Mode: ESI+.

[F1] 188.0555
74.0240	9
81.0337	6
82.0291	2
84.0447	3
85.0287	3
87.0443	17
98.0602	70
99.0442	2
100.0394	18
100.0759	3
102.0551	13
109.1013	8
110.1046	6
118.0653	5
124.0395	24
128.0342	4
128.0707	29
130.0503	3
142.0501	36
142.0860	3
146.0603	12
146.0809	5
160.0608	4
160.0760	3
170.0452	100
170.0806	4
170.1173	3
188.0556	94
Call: Composition C7H10NO5+; not identified further. Possibly formed in the source. Elutes at 625 s.
Annotated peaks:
- 188.0556 C7H10NO5+ (precursor)
- 170.0452 C7H8NO4+ loss of H2O
- 142.0501 C6H8NO3+ loss of CH2O2
- 128.0342 C5H6NO3+ loss of C2H4O2
- 124.0395 C6H6NO2+ loss of CH2O2 + H2O
- 102.0551 C4H8NO2+ loss of C3H2O3
- 100.0394 C4H6NO2+ loss of C3H4O3
- 98.0602 C5H8NO+ loss of C2H2O4
- 87.0443 C4H7O2+ loss of C3H3NO3
- 81.0337 C5H5O+ loss of C2H5NO4
- 74.0240 C2H4NO2+ loss of C5H6O3

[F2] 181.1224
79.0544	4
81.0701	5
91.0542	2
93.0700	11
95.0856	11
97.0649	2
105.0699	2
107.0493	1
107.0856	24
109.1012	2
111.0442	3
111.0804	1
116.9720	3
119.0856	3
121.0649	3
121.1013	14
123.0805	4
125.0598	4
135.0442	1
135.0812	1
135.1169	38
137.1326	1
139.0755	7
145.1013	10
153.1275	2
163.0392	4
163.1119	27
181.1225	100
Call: C11H16O2, seen as [M+H]+. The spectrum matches Dihydroactinidiolide, C1CCC(C)(C)C2=CC(=O)OC12C (MSI level 2). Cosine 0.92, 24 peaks. Elutes at 626 s.
Annotated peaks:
- 181.1225 C11H17O2+ (precursor)
- 163.1119 C11H15O+ loss of H2O
- 153.1275 C10H17O+ loss of CO
- 145.1013 C11H13+ loss of 2 H2O
- 139.0755 C8H11O2+ loss of C3H6
- 137.1326 C10H17+ loss of CO2
- 135.1169 C10H15+ loss of CH2O2
- 125.0598 C7H9O2+ loss of C4H8
- 123.0805 C8H11O+ loss of C3H6O
- 121.1013 C9H13+ loss of C2H4O2
- 121.0649 C8H9O+ loss of C3H8O
- 119.0856 C9H11+ loss of C2H6O2
- 111.0442 C6H7O2+ loss of C5H10
- 109.1012 C8H13+ loss of C3H4O2
- 107.0856 C8H11+ loss of C3H6O2
- 107.0493 C7H7O+ loss of C4H10O
- 105.0699 C8H9+ loss of C3H8O2
- 97.0649 C6H9O+ loss of C5H8O
- 95.0856 C7H11+ loss of C4H6O2
- 93.0700 C7H9+ loss of C4H8O2
- 91.0542 C7H7+ loss of C4H10O2
- 81.0701 C6H9+ loss of C5H8O2
- 79.0544 C6H7+ loss of C5H10O2

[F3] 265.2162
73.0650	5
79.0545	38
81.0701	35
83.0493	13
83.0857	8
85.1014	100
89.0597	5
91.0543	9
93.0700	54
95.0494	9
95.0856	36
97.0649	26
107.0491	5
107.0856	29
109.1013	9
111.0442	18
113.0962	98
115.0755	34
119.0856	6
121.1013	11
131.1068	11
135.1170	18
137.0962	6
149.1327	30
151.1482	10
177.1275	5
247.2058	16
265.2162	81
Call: Composition C17H29O2+; not identified further. Elutes at 626 s.
Annotated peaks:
- 265.2162 C17H29O2+ (precursor)
- 247.2058 C17H27O+ loss of H2O
- 177.1275 C12H17O+ loss of C5H12O
- 151.1482 C11H19+ loss of C6H10O2
- 149.1327 C11H17+ loss of C6H12O2
- 137.0962 C9H13O+ loss of C8H16O
- 135.1170 C10H15+ loss of C7H14O2
- 131.1068 C7H15O2+ loss of C10H14
- 121.1013 C9H13+ loss of C8H16O2
- 119.0856 C9H11+ loss of C8H18O2
- 115.0755 C6H11O2+ loss of C11H18
- 113.0962 C7H13O+ loss of C10H16O
- 111.0442 C6H7O2+ loss of C11H22
- 109.1013 C8H13+ loss of C9H16O2
- 107.0856 C8H11+ loss of C9H18O2
- 107.0491 C7H7O+ loss of C10H22O
- 97.0649 C6H9O+ loss of C11H20O
- 95.0856 C7H11+ loss of C10H18O2
- 95.0494 C6H7O+ loss of C11H22O
- 93.0700 C7H9+ loss of C10H20O2
- 91.0543 C7H7+ loss of C10H22O2
- 85.1014 C6H13+ loss of C11H16O2
- 83.0857 C6H11+ loss of C11H18O2
- 83.0493 C5H7O+ loss of C12H22O
- 81.0701 C6H9+ loss of C11H20O2
- 79.0545 C6H7+ loss of C11H22O2
- 73.0650 C4H9O+ loss of C13H20O

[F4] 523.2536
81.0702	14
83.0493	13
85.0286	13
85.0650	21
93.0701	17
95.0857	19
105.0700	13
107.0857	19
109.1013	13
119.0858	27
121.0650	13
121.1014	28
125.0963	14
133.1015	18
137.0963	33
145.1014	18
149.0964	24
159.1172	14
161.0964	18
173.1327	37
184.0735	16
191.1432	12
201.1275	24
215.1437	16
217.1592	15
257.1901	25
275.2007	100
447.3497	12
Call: Composition C27H39O10+; not identified further. Elutes at 623 s.
Annotated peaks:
- 275.2007 C18H27O2+
- 257.1901 C18H25O+
- 217.1592 C15H21O+
- 215.1437 C15H19O+
- 201.1275 C14H17O+
- 191.1432 C13H19O+
- 184.0735 C9H12O4+•
- 173.1327 C13H17+
- 161.0964 C11H13O+
- 159.1172 C12H15+
- 149.0964 C10H13O+
- 145.1014 C11H13+
- 137.0963 C9H13O+
- 133.1015 C10H13+
- 125.0963 C8H13O+
- 121.1014 C9H13+
- 121.0650 C8H9O+
- 119.0858 C9H11+
- 109.1013 C8H13+
- 107.0857 C8H11+
- 105.0700 C8H9+
- 95.0857 C7H11+
- 93.0701 C7H9+
- 85.0650 C5H9O+
- 85.0286 C4H5O2+
- 83.0493 C5H7O+
- 81.0702 C6H9+

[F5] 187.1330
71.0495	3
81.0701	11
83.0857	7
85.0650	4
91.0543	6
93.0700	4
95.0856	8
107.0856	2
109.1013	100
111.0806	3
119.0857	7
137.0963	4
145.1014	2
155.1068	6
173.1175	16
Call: C10H19O3+; most likely C10H18O3 as [M+H]+. No structure assigned. Likely class: Fatty Acyls. Elutes at 627 s.
Annotated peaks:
- 173.1175 C9H17O3+ loss of CH2
- 155.1068 C9H15O2+ loss of CH4O
- 137.0963 C9H13O+ loss of CH6O2
- 119.0857 C9H11+ loss of CH8O3
- 109.1013 C8H13+ loss of C2H6O3
- 95.0856 C7H11+ loss of C3H8O3
- 91.0543 C7H7+ loss of C3H12O3
- 85.0650 C5H9O+ loss of C5H10O2
- 83.0857 C6H11+ loss of C4H8O3
- 81.0701 C6H9+ loss of C4H10O3
Possible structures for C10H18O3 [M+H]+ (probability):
- Methyl 9-oxononanoate, COC(=O)CCCCCCCC=O: 29%
- something else: 71%

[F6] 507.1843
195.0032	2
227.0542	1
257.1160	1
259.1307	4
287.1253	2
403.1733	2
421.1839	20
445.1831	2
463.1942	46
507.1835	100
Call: C23H32NaO11+; most likely C23H32O11 as [M+Na]+. No structure assigned. Elutes at 624 s.
Annotated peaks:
- 507.1835 C23H32NaO11+ (precursor)
- 463.1942 C22H32NaO9+ loss of CO2
- 445.1831 C22H30NaO8+ loss of CH2O3
- 421.1839 C20H30NaO8+ loss of C3H2O3
- 287.1253 C15H20NaO4+
- 259.1307 C14H20NaO3+

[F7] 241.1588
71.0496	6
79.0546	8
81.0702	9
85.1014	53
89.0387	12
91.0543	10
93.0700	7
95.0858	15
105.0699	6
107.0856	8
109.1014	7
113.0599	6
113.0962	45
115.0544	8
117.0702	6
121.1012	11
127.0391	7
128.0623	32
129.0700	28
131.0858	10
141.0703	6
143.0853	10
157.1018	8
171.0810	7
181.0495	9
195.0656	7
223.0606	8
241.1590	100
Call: Composition C17H21O+; not identified further. Elutes at 630 s.
Annotated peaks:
- 241.1590 C17H21O+ (precursor)
- 171.0810 C12H11O+ loss of C5H10
- 157.1018 C12H13+ loss of C5H8O
- 143.0853 C11H11+ loss of C6H10O
- 141.0703 C11H9+ loss of C6H12O
- 131.0858 C10H11+ loss of C7H10O
- 129.0700 C10H9+ loss of C7H12O
- 128.0623 C10H8+•
- 121.1012 C9H13+ loss of C8H8O
- 117.0702 C9H9+ loss of C8H12O
- 115.0544 C9H7+ loss of C8H14O
- 113.0962 C7H13O+ loss of C10H8
- 109.1014 C8H13+ loss of C9H8O
- 107.0856 C8H11+ loss of C9H10O
- 105.0699 C8H9+ loss of C9H12O
- 95.0858 C7H11+ loss of C10H10O
- 93.0700 C7H9+ loss of C10H12O
- 91.0543 C7H7+ loss of C10H14O
- 89.0387 C7H5+ loss of C10H16O
- 85.1014 C6H13+ loss of C11H8O
- 81.0702 C6H9+ loss of C11H12O
- 79.0546 C6H7+ loss of C11H14O
- 71.0496 C4H7O+ loss of C13H14
Possible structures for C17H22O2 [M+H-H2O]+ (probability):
- 15-hydroxyheptadeca-8,16-dien-11,13-diyn-7-one, C=CC(O)C#CC#CCC=CC(=O)CCCCCC: 35%
- something else: 65%

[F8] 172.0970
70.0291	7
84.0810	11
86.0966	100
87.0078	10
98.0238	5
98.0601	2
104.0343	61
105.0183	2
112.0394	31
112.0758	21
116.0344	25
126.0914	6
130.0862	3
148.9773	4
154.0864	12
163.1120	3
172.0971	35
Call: Composition C8H14NO3+; not identified further. Possibly formed in the source. Elutes at 627 s.
Annotated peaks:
- 172.0971 C8H14NO3+ (precursor)
- 154.0864 C8H12NO2+ loss of H2O
- 126.0914 C7H12NO+ loss of CH2O2
- 116.0344 C4H6NO3+ loss of C4H8
- 112.0758 C6H10NO+ loss of C2H4O2
- 112.0394 C5H6NO2+ loss of C3H8O
- 104.0343 C3H6NO3+ loss of C5H8
- 98.0238 C4H4NO2+ loss of C4H10O
- 87.0078 C3H3O3+ loss of C5H11N
- 86.0966 C5H12N+ loss of C3H2O3
- 84.0810 C5H10N+ loss of C3H4O3
- 70.0291 C3H4NO+ loss of C5H10O2

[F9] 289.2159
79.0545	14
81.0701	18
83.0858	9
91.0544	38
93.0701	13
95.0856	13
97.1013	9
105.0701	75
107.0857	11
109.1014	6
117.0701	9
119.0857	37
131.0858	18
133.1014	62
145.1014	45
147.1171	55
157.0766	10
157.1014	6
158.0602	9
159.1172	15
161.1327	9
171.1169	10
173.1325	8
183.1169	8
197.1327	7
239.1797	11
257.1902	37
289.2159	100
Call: Composition C19H29O2+; not identified further. Elutes at 626 s.
Annotated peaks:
- 289.2159 C19H29O2+ (precursor)
- 257.1902 C18H25O+ loss of CH4O
- 239.1797 C18H23+ loss of CH6O2
- 173.1325 C13H17+ loss of C6H12O2
- 171.1169 C13H15+ loss of C6H14O2
- 161.1327 C12H17+ loss of C7H12O2
- 159.1172 C12H15+ loss of C7H14O2
- 157.1014 C12H13+ loss of C7H16O2
- 147.1171 C11H15+ loss of C8H14O2
- 145.1014 C11H13+ loss of C8H16O2
- 133.1014 C10H13+ loss of C9H16O2
- 131.0858 C10H11+ loss of C9H18O2
- 119.0857 C9H11+ loss of C10H18O2
- 117.0701 C9H9+ loss of C10H20O2
- 109.1014 C8H13+ loss of C11H16O2
- 107.0857 C8H11+ loss of C11H18O2
- 105.0701 C8H9+ loss of C11H20O2
- 97.1013 C7H13+ loss of C12H16O2
- 95.0856 C7H11+ loss of C12H18O2
- 93.0701 C7H9+ loss of C12H20O2
- 91.0544 C7H7+ loss of C12H22O2
- 83.0858 C6H11+
- 81.0701 C6H9+
- 79.0545 C6H7+

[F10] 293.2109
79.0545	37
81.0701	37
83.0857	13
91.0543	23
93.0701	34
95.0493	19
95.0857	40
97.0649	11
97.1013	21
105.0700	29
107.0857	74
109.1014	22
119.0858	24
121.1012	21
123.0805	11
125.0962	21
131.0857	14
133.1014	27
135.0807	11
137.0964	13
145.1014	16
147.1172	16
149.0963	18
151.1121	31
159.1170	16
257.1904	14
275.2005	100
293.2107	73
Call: Composition C18H29O3+; not identified further. Likely class: Fatty Acyls. Elutes at 625 s.
Annotated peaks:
- 293.2107 C18H29O3+ (precursor)
- 275.2005 C18H27O2+ loss of H2O
- 257.1904 C18H25O+ loss of 2 H2O
- 159.1170 C12H15+ loss of C6H14O3
- 151.1121 C10H15O+ loss of C8H14O2
- 149.0963 C10H13O+ loss of C8H16O2
- 147.1172 C11H15+ loss of C7H14O3
- 145.1014 C11H13+ loss of C7H16O3
- 137.0964 C9H13O+ loss of C9H16O2
- 135.0807 C9H11O+ loss of C9H18O2
- 133.1014 C10H13+ loss of C8H16O3
- 131.0857 C10H11+ loss of C8H18O3
- 125.0962 C8H13O+ loss of C10H16O2
- 123.0805 C8H11O+ loss of C10H18O2
- 121.1012 C9H13+ loss of C9H16O3
- 119.0858 C9H11+ loss of C9H18O3
- 109.1014 C8H13+ loss of C10H16O3
- 107.0857 C8H11+ loss of C10H18O3
- 105.0700 C8H9+ loss of C10H20O3
- 97.1013 C7H13+ loss of C11H16O3
- 97.0649 C6H9O+ loss of C12H20O2
- 95.0857 C7H11+ loss of C11H18O3
- 95.0493 C6H7O+ loss of C12H22O2
- 93.0701 C7H9+
- 91.0543 C7H7+
- 83.0857 C6H11+
- 81.0701 C6H9+
- 79.0545 C6H7+

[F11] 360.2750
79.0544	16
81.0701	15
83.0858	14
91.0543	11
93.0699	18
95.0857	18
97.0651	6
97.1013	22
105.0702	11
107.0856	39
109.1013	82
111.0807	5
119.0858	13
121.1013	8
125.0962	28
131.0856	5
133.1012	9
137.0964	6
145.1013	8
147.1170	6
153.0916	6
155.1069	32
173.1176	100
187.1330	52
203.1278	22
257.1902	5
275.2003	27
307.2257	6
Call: C19H38NO5+; most likely C19H34O5 as [M+NH4]+. No structure assigned. Likely class: Fatty Acyls. Elutes at 627 s.
Annotated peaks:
- 307.2257 C19H31O3+ loss of 2 H2O + NH3
- 275.2003 C18H27O2+ loss of CH11NO3
- 257.1902 C18H25O+ loss of CH13NO4
- 203.1278 C10H19O4+ loss of C9H19NO
- 187.1330 C10H19O3+ loss of C9H19NO2
- 173.1176 C9H17O3+ loss of C10H21NO2
- 155.1069 C9H15O2+
- 153.0916 C9H13O2+
- 147.1170 C11H15+
- 145.1013 C11H13+
- 137.0964 C9H13O+
- 133.1012 C10H13+
- 131.0856 C10H11+
- 125.0962 C8H13O+
- 121.1013 C9H13+
- 119.0858 C9H11+
- 111.0807 C7H11O+
- 109.1013 C8H13+
- 107.0856 C8H11+
- 105.0702 C8H9+
- 97.1013 C7H13+
- 97.0651 C6H9O+
- 95.0857 C7H11+
- 93.0699 C7H9+
- 91.0543 C7H7+
- 83.0858 C6H11+
- 81.0701 C6H9+
- 79.0544 C6H7+

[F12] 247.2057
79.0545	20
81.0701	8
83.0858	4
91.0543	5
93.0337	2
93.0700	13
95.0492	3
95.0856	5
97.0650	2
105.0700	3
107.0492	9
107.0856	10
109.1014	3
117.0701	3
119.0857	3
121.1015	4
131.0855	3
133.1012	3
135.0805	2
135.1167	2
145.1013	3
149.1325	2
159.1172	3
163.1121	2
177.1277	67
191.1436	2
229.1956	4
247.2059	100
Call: Composition C17H27O+; not identified further. Elutes at 627 s.
Annotated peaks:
- 247.2059 C17H27O+ (precursor)
- 229.1956 C17H25+ loss of H2O
- 177.1277 C12H17O+ loss of C5H10
- 159.1172 C12H15+ loss of C5H12O
- 145.1013 C11H13+ loss of C6H14O
- 131.0855 C10H11+ loss of C7H16O
- 121.1015 C9H13+ loss of C8H14O
- 119.0857 C9H11+ loss of C8H16O
- 117.0701 C9H9+ loss of C8H18O
- 107.0856 C8H11+ loss of C9H16O
- 107.0492 C7H7O+ loss of C10H20
- 105.0700 C8H9+ loss of C9H18O
- 95.0856 C7H11+ loss of C10H16O
- 95.0492 C6H7O+ loss of C11H20
- 93.0700 C7H9+ loss of C10H18O
- 91.0543 C7H7+ loss of C10H20O
- 83.0858 C6H11+ loss of C11H16O
- 81.0701 C6H9+ loss of C11H18O
- 79.0545 C6H7+ loss of C11H20O

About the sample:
Species: Solanum lycopersicum
Acquired on: Q Exactive
Study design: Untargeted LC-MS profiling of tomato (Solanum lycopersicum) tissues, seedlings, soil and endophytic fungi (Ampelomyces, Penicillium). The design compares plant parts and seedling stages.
Sample: extract: methanol-water (1:1); method: Scherzo column, positive ESI, Q Exactive; material: Mesocarp
Data set: Tomato Endophyte Positive Mode
Repository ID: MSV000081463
